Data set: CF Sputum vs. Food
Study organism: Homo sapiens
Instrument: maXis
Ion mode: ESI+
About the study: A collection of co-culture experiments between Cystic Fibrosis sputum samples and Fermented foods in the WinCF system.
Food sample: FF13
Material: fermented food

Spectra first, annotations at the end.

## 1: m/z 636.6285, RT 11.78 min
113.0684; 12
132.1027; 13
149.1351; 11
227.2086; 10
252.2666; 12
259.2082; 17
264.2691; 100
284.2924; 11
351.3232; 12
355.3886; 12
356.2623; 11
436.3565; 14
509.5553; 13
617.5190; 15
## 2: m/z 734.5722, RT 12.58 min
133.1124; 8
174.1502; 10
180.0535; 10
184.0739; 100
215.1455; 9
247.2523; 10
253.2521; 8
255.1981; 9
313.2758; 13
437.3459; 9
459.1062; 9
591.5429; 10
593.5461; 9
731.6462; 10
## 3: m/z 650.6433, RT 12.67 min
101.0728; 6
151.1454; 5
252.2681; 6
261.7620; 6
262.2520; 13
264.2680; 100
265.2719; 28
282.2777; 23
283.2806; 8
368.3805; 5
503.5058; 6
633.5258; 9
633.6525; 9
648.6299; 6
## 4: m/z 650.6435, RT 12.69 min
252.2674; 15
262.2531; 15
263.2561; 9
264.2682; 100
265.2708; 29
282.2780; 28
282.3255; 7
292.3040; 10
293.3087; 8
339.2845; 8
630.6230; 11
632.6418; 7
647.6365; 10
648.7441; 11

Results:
1 (636.6285): Level 3: Cer 18:1;O2/23:0 | C41H81NO3 | [M+H]+.
Fragment ions: m/z 264.2691 C18H34N+; m/z 132.1027 C6H14NO2+
2 (734.5722): Tentative composition C40H81NO8P+. Likely class: Glycerophospholipids. Confidence 0.66.
Fragment ions: m/z 313.2758 C19H37O3+; m/z 253.2521 C17H33O+
3 (650.6433): [M+H]+ of Cer 18:1;O2/24:0, C42H83NO3 (rule-based lipid annotation).
Fragment ions: m/z 264.2680 C18H34N+; m/z 252.2681 C17H34N+
4 (650.6435): Cer 18:1;O2/24:0, C42H83NO3, [M+H]+; ceramide by its class-specific fragments.
Fragment ions: m/z 264.2682 C18H34N+; m/z 262.2531 C18H32N+
